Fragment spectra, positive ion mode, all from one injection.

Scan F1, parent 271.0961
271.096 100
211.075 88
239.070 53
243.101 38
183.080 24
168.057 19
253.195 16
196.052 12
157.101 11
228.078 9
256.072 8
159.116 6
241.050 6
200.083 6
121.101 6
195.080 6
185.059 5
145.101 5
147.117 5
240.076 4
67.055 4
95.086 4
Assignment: Peaks explained: 243.101 C15H15O3+, 239.070 C15H11O3+, 211.075 C14H11O2+. The ion is C16H15O4+. Confidence 1.00. CE 27.5.

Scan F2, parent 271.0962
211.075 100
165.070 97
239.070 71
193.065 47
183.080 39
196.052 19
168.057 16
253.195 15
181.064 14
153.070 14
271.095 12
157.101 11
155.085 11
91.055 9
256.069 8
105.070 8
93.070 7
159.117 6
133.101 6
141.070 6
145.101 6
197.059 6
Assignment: Fragment formulas: 239.070 C15H11O3+, 211.075 C14H11O2+, 193.065 C14H9O+, 183.080 C13H11O+, 181.064 C13H9O+, 165.070 C13H9+. The ion is C16H15O4+. Confidence 1.00. CE 27.5.

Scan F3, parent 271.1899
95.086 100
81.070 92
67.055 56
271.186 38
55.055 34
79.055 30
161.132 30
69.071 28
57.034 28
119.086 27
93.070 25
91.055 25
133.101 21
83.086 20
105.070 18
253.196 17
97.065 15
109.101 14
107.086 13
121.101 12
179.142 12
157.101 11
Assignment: Assigned ions: 161.132 C12H17+, 95.086 C7H11+, 81.070 C6H9+, 79.055 C6H7+, 67.055 C5H7+, 55.055 C4H7+. The ion is C15H27O4+. Confidence 1.00. CE 27.5.

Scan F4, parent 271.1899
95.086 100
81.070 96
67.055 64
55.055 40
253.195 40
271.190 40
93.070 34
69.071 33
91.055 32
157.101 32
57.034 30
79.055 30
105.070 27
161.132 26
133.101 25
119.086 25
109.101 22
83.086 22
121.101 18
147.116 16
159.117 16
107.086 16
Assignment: Assigned ions: 95.086 C7H11+, 81.070 C6H9+, 67.055 C5H7+, 55.055 C4H7+. The ion is C15H27O4+. Confidence 1.00. CE 27.5.

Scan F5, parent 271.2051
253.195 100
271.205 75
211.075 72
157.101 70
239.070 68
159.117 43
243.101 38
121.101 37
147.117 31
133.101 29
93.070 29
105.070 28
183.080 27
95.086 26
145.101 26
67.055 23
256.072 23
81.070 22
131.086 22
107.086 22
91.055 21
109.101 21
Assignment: Fragments: 253.195 C19H25+, 159.117 C12H15+, 157.101 C12H13+, 147.117 C11H15+, 133.101 C10H13+, 121.101 C9H13+. The ion is C19H27O+. Confidence 1.00. CE 27.5.

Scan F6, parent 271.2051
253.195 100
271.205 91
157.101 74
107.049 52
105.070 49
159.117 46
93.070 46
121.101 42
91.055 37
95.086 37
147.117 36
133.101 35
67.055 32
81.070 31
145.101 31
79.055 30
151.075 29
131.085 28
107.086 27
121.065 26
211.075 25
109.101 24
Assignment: Fragments: 253.195 C19H25+, 159.117 C12H15+, 157.101 C12H13+, 107.049 C7H7O+, 105.070 C8H9+, 93.070 C7H9+. The ion is C19H27O+. Confidence 1.00. CE 27.5.

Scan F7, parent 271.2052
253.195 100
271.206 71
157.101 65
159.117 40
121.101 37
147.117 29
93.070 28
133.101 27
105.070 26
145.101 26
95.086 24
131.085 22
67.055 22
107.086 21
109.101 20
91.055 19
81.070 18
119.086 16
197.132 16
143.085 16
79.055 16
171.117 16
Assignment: Assigned ions: 253.195 C19H25+, 159.117 C12H15+, 157.101 C12H13+. The ion is C19H27O+. Confidence 1.00. CE 27.5.

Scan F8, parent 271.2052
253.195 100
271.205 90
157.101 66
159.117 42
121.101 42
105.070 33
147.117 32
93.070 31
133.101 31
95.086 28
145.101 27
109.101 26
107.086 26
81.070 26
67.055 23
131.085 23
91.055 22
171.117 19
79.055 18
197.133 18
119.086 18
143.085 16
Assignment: Fragment formulas: 253.195 C19H25+, 159.117 C12H15+, 157.101 C12H13+, 121.101 C9H13+. The ion is C19H27O+. Confidence 1.00. CE 27.5.

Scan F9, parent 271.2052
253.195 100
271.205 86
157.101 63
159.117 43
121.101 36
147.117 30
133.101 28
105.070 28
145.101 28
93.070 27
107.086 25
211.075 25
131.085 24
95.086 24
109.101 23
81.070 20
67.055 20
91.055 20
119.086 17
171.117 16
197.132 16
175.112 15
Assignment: Peaks explained: 253.195 C19H25+, 159.117 C12H15+, 157.101 C12H13+. The ion is C19H27O+. Confidence 1.00. CE 27.5.

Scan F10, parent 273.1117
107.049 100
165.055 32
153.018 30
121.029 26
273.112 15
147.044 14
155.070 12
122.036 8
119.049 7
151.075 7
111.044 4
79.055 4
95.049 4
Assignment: Assigned ions: 165.055 C9H9O3+, 155.070 C8H11O3+, 153.018 C7H5O4+, 147.044 C9H7O2+, 121.029 C7H5O2+, 107.049 C7H7O+. The ion is C16H17O4+. Confidence 1.00. CE 27.5.

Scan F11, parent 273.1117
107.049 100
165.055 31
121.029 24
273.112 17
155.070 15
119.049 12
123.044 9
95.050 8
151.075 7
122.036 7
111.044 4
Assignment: Main product ions: 165.055 C9H9O3+, 155.070 C8H11O3+, 121.029 C7H5O2+, 107.049 C7H7O+. The ion is C16H17O4+. Confidence 1.00. CE 27.5.

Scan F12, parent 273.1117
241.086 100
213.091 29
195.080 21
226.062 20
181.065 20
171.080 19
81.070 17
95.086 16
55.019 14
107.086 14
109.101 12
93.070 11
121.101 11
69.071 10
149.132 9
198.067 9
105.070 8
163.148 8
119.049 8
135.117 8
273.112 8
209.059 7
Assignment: Main product ions: 241.086 C15H13O3+, 213.091 C14H13O2+. The ion is C16H17O4+. Confidence 1.00. CE 27.5.

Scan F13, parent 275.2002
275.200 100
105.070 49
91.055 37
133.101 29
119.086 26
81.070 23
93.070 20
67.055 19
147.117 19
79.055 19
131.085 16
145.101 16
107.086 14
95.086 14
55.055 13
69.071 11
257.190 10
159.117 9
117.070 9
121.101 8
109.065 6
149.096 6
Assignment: The ion is C18H27O2+. Confidence 1.00. CE 27.5.

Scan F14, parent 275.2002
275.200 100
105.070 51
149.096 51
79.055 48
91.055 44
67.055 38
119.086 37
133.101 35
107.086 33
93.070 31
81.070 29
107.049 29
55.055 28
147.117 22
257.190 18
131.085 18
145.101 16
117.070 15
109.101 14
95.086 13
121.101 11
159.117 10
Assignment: The ion is C18H27O2+. Confidence 1.00. CE 27.5.

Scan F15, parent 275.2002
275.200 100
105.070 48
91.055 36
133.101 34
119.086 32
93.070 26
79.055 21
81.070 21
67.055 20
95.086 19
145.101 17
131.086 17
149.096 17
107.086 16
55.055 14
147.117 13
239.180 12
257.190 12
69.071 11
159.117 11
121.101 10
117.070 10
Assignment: The ion is C18H27O2+. Class: Fatty Acyls. Confidence 1.00. CE 27.5.

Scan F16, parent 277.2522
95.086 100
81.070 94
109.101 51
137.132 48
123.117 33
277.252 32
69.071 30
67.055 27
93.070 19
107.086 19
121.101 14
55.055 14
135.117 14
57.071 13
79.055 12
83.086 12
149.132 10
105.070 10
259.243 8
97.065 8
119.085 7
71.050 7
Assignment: Main product ions: 137.132 C10H17+, 109.101 C8H13+, 95.086 C7H11+, 81.070 C6H9+. The ion is C19H33O+. Confidence 1.00. CE 27.5.

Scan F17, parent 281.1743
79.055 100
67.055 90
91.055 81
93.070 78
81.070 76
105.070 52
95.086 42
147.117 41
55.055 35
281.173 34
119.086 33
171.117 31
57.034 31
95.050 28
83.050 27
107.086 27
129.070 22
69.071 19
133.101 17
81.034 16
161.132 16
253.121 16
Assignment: Fragment formulas: 105.070 C8H9+, 93.070 C7H9+, 91.055 C7H7+, 81.070 C6H9+, 79.055 C6H7+, 67.055 C5H7+. The ion is C16H25O4+. Confidence 1.00. CE 27.5.

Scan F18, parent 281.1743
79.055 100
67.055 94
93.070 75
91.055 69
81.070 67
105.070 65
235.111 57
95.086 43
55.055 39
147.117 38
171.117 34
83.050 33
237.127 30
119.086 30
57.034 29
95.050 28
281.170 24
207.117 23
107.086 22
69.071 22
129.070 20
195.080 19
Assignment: Fragments: 93.070 C7H9+, 79.055 C6H7+, 67.055 C5H7+. The ion is C16H25O4+. Confidence 1.00. CE 27.5.

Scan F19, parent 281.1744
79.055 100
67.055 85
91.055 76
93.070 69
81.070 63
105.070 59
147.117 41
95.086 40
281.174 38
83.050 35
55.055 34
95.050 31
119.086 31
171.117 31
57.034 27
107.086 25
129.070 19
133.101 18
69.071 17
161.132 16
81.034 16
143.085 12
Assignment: Fragments: 79.055 C6H7+, 67.055 C5H7+. The ion is C16H25O4+. Confidence 1.00. CE 27.5.

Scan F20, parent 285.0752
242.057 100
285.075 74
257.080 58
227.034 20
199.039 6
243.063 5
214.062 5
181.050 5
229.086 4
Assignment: The ion is C16H13O5+. Confidence 1.00. CE 27.5.

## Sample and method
Organism listed for the study: Dioscorea bulbifera
Mass spectrometer: Q Exactive
Data set: Reference metabolome of Dioscorea bulbifera, several tissues, redundant spectra removed
